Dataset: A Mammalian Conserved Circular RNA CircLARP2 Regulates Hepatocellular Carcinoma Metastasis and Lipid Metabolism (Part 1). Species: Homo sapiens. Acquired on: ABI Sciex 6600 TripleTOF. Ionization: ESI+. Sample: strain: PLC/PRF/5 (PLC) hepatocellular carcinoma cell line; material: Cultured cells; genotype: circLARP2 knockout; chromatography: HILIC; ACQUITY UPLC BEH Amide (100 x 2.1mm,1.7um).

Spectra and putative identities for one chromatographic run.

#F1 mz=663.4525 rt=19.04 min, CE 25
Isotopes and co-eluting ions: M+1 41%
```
<peak mz="81.070" i="6"/>
<peak mz="83.086" i="5"/>
<peak mz="85.102" i="9"/>
<peak mz="95.086" i="8"/>
<peak mz="97.101" i="4"/>
<peak mz="109.101" i="5"/>
<peak mz="111.117" i="2"/>
<peak mz="123.117" i="4"/>
<peak mz="239.236" i="3"/>
<peak mz="439.203" i="18"/> [C26H32O4P+]
<peak mz="495.265" i="100"/> [C30H40O4P+]
<peak mz="551.328" i="77"/> [C34H48O4P+]
<peak mz="607.390" i="48"/> [C38H56O4P+ (C4H8 lost)]
<peak mz="663.455" i="12"/> [precursor]
```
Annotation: [M+H]+, C42H63O4P, CC(C)(C)c1ccc(OP(=O)(Oc2ccc(C(C)(C)C)cc2C(C)(C)C)Oc2ccc(C(C)(C)C)cc2C(C)(C)C)c(C(C)(C)C)c1, Tris(2,4-di-tert-butylphenyl)phosphate [level 2]. (Organic acids and derivatives / Organic phosphoric acids and derivatives)

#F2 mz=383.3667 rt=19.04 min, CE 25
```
<peak mz="81.070" i="81"/> [C6H9+]
<peak mz="95.086" i="75"/> [C7H11+]
<peak mz="97.101" i="37"/> [C7H13+]
<peak mz="109.101" i="53"/> [C8H13+]
<peak mz="123.117" i="41"/> [C9H15+]
<peak mz="149.132" i="35"/> [C11H17+]
<peak mz="163.148" i="43"/> [C12H19+]
<peak mz="175.148" i="42"/> [C13H19+]
<peak mz="189.164" i="41"/> [C14H21+]
<peak mz="229.195" i="37"/> [C17H25+]
<peak mz="247.242" i="34"/> [C18H31+]
<peak mz="287.272" i="38"/>
<peak mz="301.289" i="100"/> [C22H37+ (C6H10 lost)]
<peak mz="313.288" i="46"/> [C23H37+ (C5H10 lost)]
```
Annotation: Composition C28H47+; not identified further. Likely class: Steroids and steroid derivatives. Confidence 0.95.

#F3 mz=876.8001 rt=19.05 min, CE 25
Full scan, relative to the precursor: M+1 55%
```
<peak mz="81.070" i="5"/> [C6H9+]
<peak mz="83.086" i="6"/> [C6H11+]
<peak mz="95.086" i="9"/> [C7H11+]
<peak mz="97.101" i="5"/> [C7H13+]
<peak mz="109.101" i="5"/> [C8H13+]
<peak mz="121.101" i="3"/>
<peak mz="135.117" i="3"/>
<peak mz="239.237" i="3"/>
<peak mz="265.252" i="8"/> [C18H33O+]
<peak mz="549.489" i="3"/>
<peak mz="575.503" i="4"/>
<peak mz="577.518" i="100"/> [C37H69O4+]
<peak mz="603.534" i="47"/> [C39H71O4+]
<peak mz="605.547" i="4"/>
```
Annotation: Level 3: TG 52:2 | C55H102O6 | [M+NH4]+. Sum composition; the individual chains are not resolved.

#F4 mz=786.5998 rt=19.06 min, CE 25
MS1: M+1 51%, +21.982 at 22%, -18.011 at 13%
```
<peak mz="86.097" i="3"/>
<peak mz="184.073" i="100"/> [C5H15NO4P+]
<peak mz="786.591" i="4"/>
```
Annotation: [M+H]+ of PC 36:2, C44H84NO8P (rule-based lipid annotation). Sum composition; the individual chains are not resolved.

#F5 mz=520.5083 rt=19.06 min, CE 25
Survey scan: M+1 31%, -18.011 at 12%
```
<peak mz="81.070" i="5"/> [C6H9+]
<peak mz="83.086" i="6"/> [C6H11+]
<peak mz="95.086" i="5"/> [C7H11+]
<peak mz="97.102" i="6"/> [C7H13+]
<peak mz="109.101" i="4"/> [C8H13+]
<peak mz="121.101" i="6"/> [C9H13+]
<peak mz="135.117" i="5"/> [C10H15+]
<peak mz="252.268" i="8"/>
<peak mz="256.263" i="4"/>
<peak mz="264.268" i="69"/> [C18H34N+]
<peak mz="280.263" i="35"/> [C18H34NO+]
<peak mz="282.279" i="11"/> [C18H36NO+]
<peak mz="502.497" i="100"/> [C34H64NO+ (H2O lost)]
<peak mz="520.508" i="80"/> [precursor]
```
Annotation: Level 3: Cer 18:1;O2/16:0 | C34H67NO3 | [M+H-H2O]+.

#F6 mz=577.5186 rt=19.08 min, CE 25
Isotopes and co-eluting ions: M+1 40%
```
<peak mz="81.070" i="12"/> [C6H9+]
<peak mz="83.086" i="13"/> [C6H11+]
<peak mz="85.102" i="9"/> [C6H13+]
<peak mz="95.086" i="18"/> [C7H11+]
<peak mz="97.101" i="10"/> [C7H13+]
<peak mz="109.101" i="12"/> [C8H13+]
<peak mz="111.117" i="4"/> [C8H15+]
<peak mz="121.101" i="6"/> [C9H13+]
<peak mz="123.117" i="6"/> [C9H15+]
<peak mz="135.117" i="6"/> [C10H15+]
<peak mz="149.132" i="3"/> [C11H17+]
<peak mz="239.236" i="7"/> [C16H31O+]
<peak mz="265.252" i="8"/> [C18H33O+]
<peak mz="577.517" i="100"/> [precursor]
```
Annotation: Composition C37H69O4+; not identified further. Likely class: Glycerolipids. Confidence 1.00.

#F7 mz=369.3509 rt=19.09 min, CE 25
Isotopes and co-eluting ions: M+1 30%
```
<peak mz="81.070" i="5"/> [C6H9+]
<peak mz="95.086" i="8"/> [C7H11+]
<peak mz="109.101" i="9"/> [C8H13+]
<peak mz="135.117" i="11"/> [C10H15+]
<peak mz="147.117" i="17"/> [C11H15+]
<peak mz="149.132" i="7"/> [C11H17+]
<peak mz="161.132" i="15"/> [C12H17+]
<peak mz="175.148" i="8"/> [C13H19+]
<peak mz="189.163" i="5"/> [C14H21+]
<peak mz="203.179" i="5"/> [C15H23+]
<peak mz="215.179" i="6"/> [C16H23+]
<peak mz="243.210" i="6"/> [C18H27+]
<peak mz="259.241" i="5"/>
<peak mz="369.351" i="100"/> [precursor]
```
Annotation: Composition C27H45+; not identified further. Likely class: Steroids and steroid derivatives. Confidence 1.00.

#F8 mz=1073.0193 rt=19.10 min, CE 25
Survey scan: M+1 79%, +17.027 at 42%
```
<peak mz="81.070" i="23"/> [C6H9+]
<peak mz="83.086" i="17"/> [C6H11+]
<peak mz="95.086" i="30"/> [C7H11+]
<peak mz="97.101" i="20"/> [C7H13+]
<peak mz="109.101" i="21"/> [C8H13+]
<peak mz="135.117" i="14"/> [C10H15+]
<peak mz="659.598" i="55"/> [C43H79O4+]
<peak mz="661.607" i="25"/>
<peak mz="687.628" i="67"/> [C45H83O4+]
<peak mz="689.642" i="69"/>
<peak mz="717.676" i="45"/> [C47H89O4+]
<peak mz="745.703" i="17"/>
<peak mz="773.737" i="100"/> [C51H97O4+]
<peak mz="801.770" i="14"/> [C53H101O4+]
```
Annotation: Composition C69H134NO6+; not identified further. Confidence 0.92.

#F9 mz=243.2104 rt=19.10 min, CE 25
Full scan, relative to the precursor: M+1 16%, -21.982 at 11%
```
<peak mz="81.070" i="3"/> [C6H9+]
<peak mz="95.086" i="4"/> [C7H11+]
<peak mz="107.086" i="2"/> [C8H11+]
<peak mz="107.967" i="5"/>
<peak mz="109.101" i="3"/> [C8H13+]
<peak mz="121.101" i="3"/> [C9H13+]
<peak mz="133.101" i="5"/> [C10H13+]
<peak mz="135.117" i="7"/> [C10H15+]
<peak mz="147.117" i="10"/> [C11H15+ (C7H12 lost)]
<peak mz="149.132" i="4"/> [C11H17+ (C7H10 lost)]
<peak mz="161.132" i="8"/> [C12H17+ (C6H10 lost)]
<peak mz="173.132" i="2"/> [C13H17+ (C5H10 lost)]
<peak mz="187.148" i="4"/> [C14H19+ (C4H8 lost)]
<peak mz="243.210" i="100"/> [precursor]
```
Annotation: Composition C18H27+; not identified further. Confidence 1.00.

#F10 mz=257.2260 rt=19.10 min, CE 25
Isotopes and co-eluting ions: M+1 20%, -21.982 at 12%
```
<peak mz="81.070" i="3"/> [C6H9+]
<peak mz="95.086" i="5"/> [C7H11+]
<peak mz="107.086" i="2"/> [C8H11+]
<peak mz="109.101" i="5"/> [C8H13+]
<peak mz="121.101" i="4"/> [C9H13+]
<peak mz="133.101" i="3"/> [C10H13+]
<peak mz="135.117" i="7"/> [C10H15+]
<peak mz="147.117" i="10"/> [C11H15+]
<peak mz="149.132" i="6"/> [C11H17+]
<peak mz="161.132" i="11"/> [C12H17+ (C7H12 lost)]
<peak mz="175.148" i="10"/> [C13H19+ (C6H10 lost)]
<peak mz="201.164" i="4"/> [C15H21+ (C4H8 lost)]
<peak mz="215.128" i="2"/>
<peak mz="257.226" i="100"/> [precursor]
```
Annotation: Composition C19H29+; not identified further. Likely class: Steroids and steroid derivatives. Confidence 1.00.

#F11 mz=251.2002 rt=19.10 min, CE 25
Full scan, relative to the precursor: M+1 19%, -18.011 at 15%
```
<peak mz="81.070" i="9"/> [C6H9+]
<peak mz="93.070" i="7"/> [C7H9+]
<peak mz="95.086" i="12"/> [C7H11+]
<peak mz="107.086" i="8"/> [C8H11+]
<peak mz="109.101" i="8"/> [C8H13+]
<peak mz="119.085" i="6"/> [C9H11+]
<peak mz="121.101" i="12"/> [C9H13+]
<peak mz="133.101" i="9"/> [C10H13+]
<peak mz="135.080" i="9"/> [C9H11O+]
<peak mz="135.117" i="8"/> [C10H15+]
<peak mz="215.179" i="20"/> [C16H23+ (2 H2O lost)]
<peak mz="233.190" i="23"/> [C16H25O+ (H2O lost)]
<peak mz="241.987" i="7"/>
<peak mz="251.200" i="100"/> [precursor]
```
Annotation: Composition C16H27O2+; not identified further. Confidence 1.00.

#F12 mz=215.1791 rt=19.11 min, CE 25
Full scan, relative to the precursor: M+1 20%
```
<peak mz="81.070" i="3"/> [C6H9+]
<peak mz="95.086" i="7"/> [C7H11+]
<peak mz="105.070" i="3"/> [C8H9+]
<peak mz="107.086" i="4"/> [C8H11+]
<peak mz="109.101" i="3"/> [C8H13+]
<peak mz="119.086" i="4"/> [C9H11+ (C7H12 lost)]
<peak mz="121.101" i="3"/> [C9H13+ (C7H10 lost)]
<peak mz="133.101" i="8"/> [C10H13+ (C6H10 lost)]
<peak mz="145.101" i="4"/> [C11H13+ (C5H10 lost)]
<peak mz="147.116" i="2"/> [C11H15+ (C5H8 lost)]
<peak mz="159.116" i="8"/> [C12H15+ (C4H8 lost)]
<peak mz="173.132" i="3"/> [C13H17+ (C3H6 lost)]
<peak mz="187.148" i="2"/> [C14H19+ (C2H4 lost)]
<peak mz="215.179" i="100"/> [precursor]
```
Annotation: Composition C16H23+; not identified further. Confidence 1.00.

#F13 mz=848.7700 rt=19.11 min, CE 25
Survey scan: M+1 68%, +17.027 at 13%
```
<peak mz="81.070" i="10"/> [C6H9+]
<peak mz="83.086" i="8"/> [C6H11+]
<peak mz="95.086" i="12"/> [C7H11+]
<peak mz="97.101" i="7"/> [C7H13+]
<peak mz="109.101" i="9"/> [C8H13+]
<peak mz="121.101" i="7"/> [C9H13+]
<peak mz="123.116" i="6"/> [C9H15+]
<peak mz="135.117" i="6"/> [C10H15+]
<peak mz="184.073" i="9"/>
<peak mz="265.252" i="8"/> [C18H33O+]
<peak mz="549.487" i="100"/> [C35H65O4+]
<peak mz="575.502" i="51"/> [C37H67O4+]
<peak mz="577.517" i="50"/>
<peak mz="603.535" i="24"/> [C39H71O4+]
```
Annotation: triacylglycerol; TG 50:2; C53H98O6; [M+NH4]+.

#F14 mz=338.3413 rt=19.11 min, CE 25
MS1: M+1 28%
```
<peak mz="81.070" i="8"/> [C6H9+]
<peak mz="83.086" i="14"/> [C6H11+]
<peak mz="95.086" i="10"/> [C7H11+]
<peak mz="97.101" i="17"/> [C7H13+]
<peak mz="109.101" i="9"/> [C8H13+]
<peak mz="111.117" i="10"/> [C8H15+]
<peak mz="114.091" i="7"/> [C6H12NO+]
<peak mz="121.101" i="8"/> [C9H13+]
<peak mz="128.107" i="6"/> [C7H14NO+]
<peak mz="135.117" i="11"/> [C10H15+]
<peak mz="149.132" i="8"/> [C11H17+]
<peak mz="303.304" i="22"/>
<peak mz="321.315" i="29"/> [C22H41O+ (NH3 lost)]
<peak mz="338.341" i="100"/> [precursor]
```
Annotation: Ion C22H44NO+, likely [M+H]+ of C22H43NO; structure open. Likely class: Fatty Acyls. Confidence 0.99.

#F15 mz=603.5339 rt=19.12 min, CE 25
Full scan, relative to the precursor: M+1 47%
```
<peak mz="81.070" i="16"/> [C6H9+]
<peak mz="83.086" i="15"/> [C6H11+]
<peak mz="95.086" i="22"/> [C7H11+]
<peak mz="97.101" i="13"/> [C7H13+]
<peak mz="107.086" i="4"/> [C8H11+]
<peak mz="109.101" i="14"/> [C8H13+]
<peak mz="111.117" i="7"/> [C8H15+]
<peak mz="121.101" i="12"/> [C9H13+]
<peak mz="123.117" i="5"/> [C9H15+]
<peak mz="135.117" i="11"/> [C10H15+]
<peak mz="149.132" i="6"/> [C11H17+]
<peak mz="247.241" i="6"/> [C18H31+]
<peak mz="265.252" i="16"/> [C18H33O+]
<peak mz="603.533" i="100"/> [precursor]
```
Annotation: Composition C39H71O4+; not identified further. Likely class: Glycerolipids. Confidence 1.00.

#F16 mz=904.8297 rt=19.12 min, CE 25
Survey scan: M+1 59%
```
<peak mz="81.070" i="8"/> [C6H9+]
<peak mz="83.086" i="6"/> [C6H11+]
<peak mz="95.086" i="11"/> [C7H11+]
<peak mz="97.102" i="6"/> [C7H13+]
<peak mz="109.101" i="5"/> [C8H13+]
<peak mz="111.117" i="4"/> [C8H15+]
<peak mz="123.117" i="4"/>
<peak mz="135.117" i="4"/> [C10H15+]
<peak mz="265.252" i="8"/> [C18H33O+]
<peak mz="577.517" i="32"/>
<peak mz="603.533" i="35"/> [C39H71O4+]
<peak mz="604.537" i="19"/>
<peak mz="605.547" i="100"/>
<peak mz="631.564" i="27"/>
```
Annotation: Lipid: TG 54:2 (C57H106O6, [M+NH4]+).

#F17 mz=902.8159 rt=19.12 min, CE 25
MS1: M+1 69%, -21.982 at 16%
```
<peak mz="81.070" i="4"/> [C6H9+]
<peak mz="83.086" i="4"/> [C6H11+]
<peak mz="95.086" i="6"/> [C7H11+]
<peak mz="97.101" i="4"/>
<peak mz="109.101" i="4"/> [C8H13+]
<peak mz="121.101" i="4"/>
<peak mz="135.117" i="4"/> [C10H15+]
<peak mz="247.242" i="3"/>
<peak mz="265.252" i="9"/> [C18H33O+]
<peak mz="339.288" i="3"/>
<peak mz="575.501" i="3"/>
<peak mz="577.517" i="2"/>
<peak mz="603.534" i="100"/> [C39H71O4+]
<peak mz="629.551" i="2"/>
```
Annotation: Lipid: TG 54:3 (C57H104O6, [M+NH4]+).

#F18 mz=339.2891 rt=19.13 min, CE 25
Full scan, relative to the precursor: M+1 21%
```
<peak mz="81.070" i="11"/> [C6H9+]
<peak mz="83.086" i="14"/> [C6H11+]
<peak mz="95.086" i="15"/> [C7H11+]
<peak mz="97.101" i="14"/> [C7H13+]
<peak mz="109.101" i="9"/> [C8H13+]
<peak mz="111.117" i="6"/> [C8H15+]
<peak mz="121.101" i="10"/> [C9H13+]
<peak mz="123.117" i="5"/> [C9H15+]
<peak mz="135.117" i="11"/> [C10H15+]
<peak mz="149.132" i="6"/> [C11H17+]
<peak mz="279.231" i="4"/> [C18H31O2+ (C3H8O lost)]
<peak mz="304.308" i="9"/>
<peak mz="322.318" i="11"/>
<peak mz="339.289" i="100"/> [precursor]
```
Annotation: Composition C21H39O3+; not identified further. Likely class: Glycerolipids. Confidence 1.00.

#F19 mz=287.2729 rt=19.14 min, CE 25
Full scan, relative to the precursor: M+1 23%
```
<peak mz="81.070" i="6"/> [C6H9+]
<peak mz="82.945" i="5"/>
<peak mz="95.086" i="9"/> [C7H11+]
<peak mz="109.101" i="7"/> [C8H13+]
<peak mz="121.101" i="5"/> [C9H13+]
<peak mz="133.101" i="6"/> [C10H13+]
<peak mz="135.117" i="11"/> [C10H15+]
<peak mz="147.117" i="9"/> [C11H15+]
<peak mz="161.132" i="10"/> [C12H17+]
<peak mz="175.148" i="16"/> [C13H19+]
<peak mz="189.164" i="6"/> [C14H21+ (C7H14 lost)]
<peak mz="252.204" i="7"/>
<peak mz="270.213" i="5"/>
<peak mz="287.273" i="100"/> [precursor]
```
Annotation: Composition C21H35+; not identified further. Confidence 0.99.

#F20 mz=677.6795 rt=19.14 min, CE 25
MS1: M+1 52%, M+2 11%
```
<peak mz="81.070" i="34"/> [C6H9+]
<peak mz="85.102" i="100"/> [C6H13+]
<peak mz="95.086" i="52"/> [C7H11+]
<peak mz="97.101" i="20"/> [C7H13+]
<peak mz="109.101" i="35"/> [C8H13+]
<peak mz="121.101" i="21"/> [C9H13+]
<peak mz="123.117" i="21"/> [C9H15+]
<peak mz="135.117" i="37"/> [C10H15+]
<peak mz="147.117" i="23"/> [C11H15+]
<peak mz="149.132" i="31"/> [C11H17+]
<peak mz="161.132" i="33"/> [C12H17+]
<peak mz="175.148" i="25"/> [C13H19+]
<peak mz="201.164" i="19"/> [C15H21+]
<peak mz="367.335" i="27"/>
```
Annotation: Formula only (level 4): ion C45H89O3+; adduct uncertain.
